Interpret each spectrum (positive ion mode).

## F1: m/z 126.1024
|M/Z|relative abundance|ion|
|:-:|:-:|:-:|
|81.0450|7|C4H5N2+ (loss of C2H7N)|
|91.0204|2||
|97.0772|3|C5H9N2+ (loss of CH3N)|
|98.0822|3||
|109.0391|3||
|109.0761|25|C6H9N2+ (loss of NH3)|
|110.0784|3||
|126.1018|100|C6H12N3+ (precursor)|
Assignment: Ion C6H12N3+, likely [M+H]+ of C6H11N3; structure open. Class: Organonitrogen compounds. Confidence 0.92. Retention time: 0.3 min.

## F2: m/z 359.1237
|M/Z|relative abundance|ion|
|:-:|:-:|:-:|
|105.0332|50|C7H5O+|
|180.0650|100|C9H10NO3+|
|181.0691|12||
Assignment: The ion is C18H19N2O6+. Confidence 0.99. Retention time: 2.7 min.

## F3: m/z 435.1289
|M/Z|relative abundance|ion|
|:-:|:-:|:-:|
|121.0650|26|C8H9O+|
|137.0595|6|C8H9O2+|
|149.0594|52|C9H9O2+|
|150.0625|4||
|165.0546|16|C9H9O3+|
|241.0847|8|C15H13O3+|
|259.0961|100|C15H15O4+|
|260.0986|12||
|435.1276|6|C21H23O10+ (precursor)|
Assignment: Ion C21H23O10+, likely [M+H]+ of C21H22O10; structure open. Confidence 0.94. Retention time: 4.8 min.
Candidates for C21H22O10 [M+H]+, with the chance of each: CC(C(=O)c1ccc(OC2OC(C(=O)O)C(O)C(O)C2O)cc1O)c1ccc(O)cc1, p=0.23; none of these, p=0.77

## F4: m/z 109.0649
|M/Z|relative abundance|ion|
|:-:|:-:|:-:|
|79.0540|9|C6H7+ (loss of CH2O)|
|81.0696|38|C6H9+ (loss of CO)|
|87.0041|12||
|98.0144|13||
|105.0135|14||
|107.0213|7||
|109.0642|100|C7H9O+ (precursor)|
Assignment: The ion is C7H9O+. Confidence 0.95. Retention time: 3.5 min.
Candidates for C7H8O [M+H]+, with the chance of each: 4-methylcyclopenta-1,3-diene-1-carbaldehyde, CC1=CC=C(C=O)C1, p=0.11; 2,3-bis(ethenyl)cyclopropan-1-one, C=CC1C(=O)C1C=C, p=0.06; 3-methylhex-2-en-4-ynal, CC#CC(C)=CC=O, p=0.05; none of these, p=0.78

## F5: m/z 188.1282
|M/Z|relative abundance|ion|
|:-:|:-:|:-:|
|76.0391|100|C2H6NO2+|
|95.0859|39|C7H11+ (loss of C2H7NO3)|
|96.0894|4||
|113.0962|46|C7H13O+ (loss of C2H5NO2)|
|181.9489|5||
|188.1287|93|C9H18NO3+ (precursor)|
Assignment: Ion C9H18NO3+, likely [M+H]+ of C9H17NO3; structure open. Class: Carboxylic acids and derivatives. Confidence 0.98. Retention time: 4.3 min.
Candidates for C9H17NO3 [M+H]+, with the chance of each: N-Heptanoylglycine, CCCCCCC(=O)NCC(=O)O, p=0.08; 4-methylhexanoylglycine, CCC(C)CCC(=O)NCC(=O)O, p=0.03; none of these, p=0.89

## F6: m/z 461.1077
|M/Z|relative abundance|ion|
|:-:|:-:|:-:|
|270.0545|16||
|285.0761|100|C16H13O5+|
|286.0774|15||
|461.1086|16|C22H21O11+ (precursor)|
Assignment: Ion C22H21O11+, likely [M+H]+ of C22H20O11; structure open. Confidence 0.94. Retention time: 3.7 min.

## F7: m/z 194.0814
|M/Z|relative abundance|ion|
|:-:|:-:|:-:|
|76.0394|100|C2H6NO2+|
|91.0543|60|C7H7+ benzyl/tropylium|
|194.0816|79|C10H12NO3+ (precursor)|
Assignment: [M+H]+ of Phenylacetylglycine (C10H11NO3); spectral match. O=C(O)CNC(=O)Cc1ccccc1. Retention time: 3.2 min.

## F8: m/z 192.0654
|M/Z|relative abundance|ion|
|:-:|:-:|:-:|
|128.0497|7|C9H6N+ (loss of CH2O2 + H2O)|
|146.0600|100|C9H8NO+ (loss of CH2O2)|
|147.0633|8||
|174.0550|44|C10H8NO2+ (loss of H2O)|
|192.0661|45|C10H10NO3+ (precursor)|
Assignment: The ion is C10H10NO3+. Confidence 1.00. Retention time: 3.5 min.

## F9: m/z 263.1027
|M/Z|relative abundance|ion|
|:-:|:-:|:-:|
|103.0540|9|C8H7+|
|110.0710|9||
|116.0707|98|C5H10NO2+|
|116.9721|7||
|120.0800|100|C8H10N+|
|130.0651|17|C9H8N+|
|131.0691|11|C6H11O3+|
|132.0434|11|C8H6NO+|
|137.1006|16||
|141.1058|7||
|144.0817|7|C10H10N+|
|151.0331|9||
|157.0775|52||
|158.0435|20|C6H8NO4+|
|158.0645|44||
|159.0506|12||
|175.0623|19||
|175.0908|62||
|176.0720|9|C10H10NO2+ (loss of C3H5NO2)|
|186.0374|7||
|202.1221|11||
|203.0837|21||
|217.0962|33|C12H13N2O2+ (loss of CH2O2)|
|217.1410|11||
|218.1038|7||
|221.0922|35|C11H13N2O3+ (loss of C2H2O)|
|245.0913|51|C13H13N2O3+ (loss of H2O)|
|263.1027|36|C13H15N2O4+ (precursor)|
Assignment: The ion is C13H15N2O4+. Confidence 0.92. Retention time: 3.3 min.
Candidates for C13H14N2O4 [M+H]+, with the chance of each: CC(=O)N1C(C(=O)O)CC2(O)c3ccccc3NC12, p=0.15; none of these, p=0.85

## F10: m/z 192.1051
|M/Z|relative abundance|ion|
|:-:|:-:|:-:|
|76.0402|6|C2H6NO2+|
|91.0392|7||
|91.0543|7|C7H7+|
|97.0643|15|C6H9O+ (loss of C2H9NOS)|
|137.0970|6||
|146.0650|5||
|148.0791|5|C6H14NOS+ (loss of C2H4O)|
|167.9742|14||
|173.0582|5||
|175.0802|100|C8H15O2S+ (loss of NH3)|
|192.1077|20||
Assignment: The ion is C8H18NO2S+. Confidence 0.91. Retention time: 3.2 min.

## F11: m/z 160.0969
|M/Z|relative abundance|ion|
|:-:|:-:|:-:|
|76.0387|100|C2H6NO2+ (loss of C5H8O)|
|83.0501|8|C5H7O+ (loss of C2H7NO2)|
|85.0646|58|C5H9O+ (loss of C2H5NO2)|
|97.9680|5||
|113.9629|5||
|131.9723|6||
|160.0962|68|C7H14NO3+ (precursor)|
Assignment: Ion C7H14NO3+, likely [M+H]+ of C7H13NO3; structure open. Confidence 0.98. Retention time: 2.1 min.
Candidates for C7H13NO3 [M+H]+, with the chance of each: Gly-C5:0, CCCCC(=O)NCC(=O)O, p=0.07; Isovalerylglycine, CC(C)CC(=O)NCC(=O)O, p=0.07; none of these, p=0.86

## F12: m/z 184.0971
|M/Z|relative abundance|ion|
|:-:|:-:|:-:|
|81.0703|10|C6H9+|
|109.0648|100|C7H9O+ (loss of C2H5NO2)|
|110.0688|7||
|159.9673|7||
|184.0973|48|C9H14NO3+ (precursor)|
Assignment: The ion is C9H14NO3+. Class: Carboxylic acids and derivatives. Confidence 0.99. Retention time: 3.5 min.

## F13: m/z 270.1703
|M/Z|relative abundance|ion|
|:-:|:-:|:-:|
|76.0393|57|C2H6NO2+|
|79.0547|3|C6H7+|
|81.0698|4|C6H9+|
|82.0720|4||
|101.8710|4||
|107.0865|8|C8H11+|
|117.0729|4||
|118.0735|5||
|119.0851|4|C9H11+|
|131.0856|8|C10H11+|
|133.1047|12||
|135.0813|3|C9H11O+|
|135.1168|20|C10H15+|
|149.1327|25|C11H17+|
|151.1076|4||
|151.1501|4||
|153.1259|8||
|154.1273|4||
|159.1132|6||
|177.1266|47|C12H17O+ (loss of C2H7NO3)|
|178.1286|5||
|195.1368|13|C12H19O2+ (loss of C2H5NO2)|
|213.0959|4||
|213.1495|5|C12H21O3+ (loss of C2H3NO)|
|225.0052|4||
|252.1588|45|C14H22NO3+ (loss of H2O)|
|253.1587|5||
|270.1693|100|C14H24NO4+ (precursor)|
Assignment: Ion C14H24NO4+, likely [M+H]+ of C14H23NO4; structure open. Confidence 0.85. Retention time: 4.4 min.

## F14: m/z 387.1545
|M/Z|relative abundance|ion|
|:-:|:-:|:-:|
|76.0392|18|C2H6NO2+|
|91.0538|16|C7H7+|
|194.0811|100|C10H12NO3+|
|195.0857|13||
|216.0653|15|C12H10NO3+|
Assignment: The ion is C20H23N2O6+. Confidence 0.99. Retention time: 3.2 min.

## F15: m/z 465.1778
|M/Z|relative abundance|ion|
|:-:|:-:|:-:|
|130.0651|100|C9H8N+|
|131.0682|11||
|225.1110|13|C12H17O4+|
|233.0923|93|C12H13N2O3+|
|234.1008|9|C15H12N3+|
|259.0741|4||
|277.0932|4|C12H13N4O4+|
Assignment: The ion is C24H25N4O6+. Confidence 1.00. Retention time: 3.6 min.

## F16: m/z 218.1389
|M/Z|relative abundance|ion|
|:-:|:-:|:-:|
|76.0393|67|C2H6NO2+|
|81.0674|4||
|83.0840|6||
|97.1023|14|C7H13+|
|107.0844|6|C8H11+|
|125.0949|32|C8H13O+ (loss of C2H7NO3)|
|126.1011|8||
|129.0386|4||
|176.0573|5||
|194.9445|5||
|200.1287|100|C10H18NO3+ (loss of H2O)|
|201.1313|11||
|218.1394|100|C10H20NO4+ (precursor)|
Assignment: The ion is C10H20NO4+. Confidence 1.00. Retention time: 4.0 min.

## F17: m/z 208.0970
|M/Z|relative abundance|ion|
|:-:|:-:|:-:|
|76.0392|85|C2H6NO2+|
|77.0412|4||
|91.0549|5|C7H7+ benzyl/tropylium|
|105.0698|56|C8H9+|
|106.0739|11||
|125.9886|5||
|133.0643|25|C9H9O+ (loss of C2H5NO2)|
|162.0907|6|C10H12NO+ (loss of CH2O2)|
|190.0904|9||
|192.1072|4||
|208.0968|100|C11H14NO3+ (precursor)|
Assignment: C11H13NO3, seen as [M+H]+; assigned to Phenylpropionylglycine, O=C(O)CNC(=O)CCc1ccccc1. Confidence 0.94. Retention time: 3.8 min.
Candidates for C11H13NO3 [M+H]+, with the chance of each: Phenylpropionylglycine, O=C(O)CNC(=O)CCc1ccccc1, p=0.94; none of these, p=0.06

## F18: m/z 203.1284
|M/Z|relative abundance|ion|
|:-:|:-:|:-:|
|79.0539|7|C6H7+|
|83.0834|9||
|93.0715|10||
|97.0661|13|C6H9O+|
|105.0701|10|C8H9+ (loss of C2H10O4)|
|107.0866|65|C8H11+ (loss of C2H8O4)|
|111.0798|7|C7H11O+ (loss of C3H8O3)|
|115.0742|10|C6H11O2+ (loss of C4H8O2)|
|121.0639|10|C8H9O+ (loss of C2H10O3)|
|121.1011|37|C9H13+ (loss of CH6O4)|
|122.0635|6||
|122.1012|7||
|123.0814|10|C8H11O+ (loss of C2H8O3)|
|125.0048|6||
|127.0763|12|C7H11O2+ (loss of C3H8O2)|
|128.0765|7||
|131.0869|7||
|137.0300|8||
|149.0956|70|C10H13O+ (loss of 3 H2O)|
|161.0480|8||
|167.1058|100|C10H15O2+ (loss of 2 H2O)|
|168.1114|10||
|185.0965|6||
|185.1178|14|C10H17O3+ (loss of H2O)|
|186.1201|11||
|191.1307|6||
|195.0670|16||
|201.0979|7||
Assignment: Ion C10H19O4+, likely [M+H]+ of C10H18O4; structure open. Confidence 0.71. Retention time: 3.6 min.

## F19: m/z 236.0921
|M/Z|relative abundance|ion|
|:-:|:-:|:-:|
|117.9993|7||
|119.0722|10||
|132.0829|14||
|144.0825|7||
|145.0895|18||
|150.9994|5||
|161.0896|8||
|162.0907|9|C10H12NO+ (loss of C2H2O3)|
|165.1105|7||
|168.9461|7||
|189.9871|12||
|190.0865|100|C11H12NO2+ (loss of CH2O2)|
|211.9141|7||
|214.9807|6||
|216.9418|5||
|217.0478|21||
|218.0843|8||
|229.9992|7||
|231.0083|13||
|236.0943|24|C12H14NO4+ (precursor)|
Assignment: Ion C12H14NO4+, likely [M+H]+ of C12H13NO4; structure open. Confidence 0.91. Retention time: 2.6 min.

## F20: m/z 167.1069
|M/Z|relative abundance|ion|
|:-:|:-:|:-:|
|84.9604|5||
|99.0805|6|C6H11O+ (loss of C4H4O)|
|107.0848|10|C8H11+ (loss of C2H4O2)|
|121.0642|100|C8H9O+ (loss of C2H6O)|
|121.1010|12|C9H13+ (loss of CH2O2)|
|149.0963|10|C10H13O+ (loss of H2O)|
|154.0611|5||
|167.1068|33|C10H15O2+ (precursor)|
Assignment: The ion is C10H15O2+. Confidence 1.00. Retention time: 3.6 min.

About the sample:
Organism: Mus musculus
MS platform: Bruker impact HD (Q-TOF)
Preparation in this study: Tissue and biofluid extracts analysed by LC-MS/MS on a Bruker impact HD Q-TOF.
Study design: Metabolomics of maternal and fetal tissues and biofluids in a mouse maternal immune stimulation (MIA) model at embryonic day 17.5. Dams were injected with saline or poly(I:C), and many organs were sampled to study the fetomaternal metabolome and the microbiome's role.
Run details: material: urine; time: embryonic day 17.5; treatment: poly(I:C) (maternal immune stimulation)
Title: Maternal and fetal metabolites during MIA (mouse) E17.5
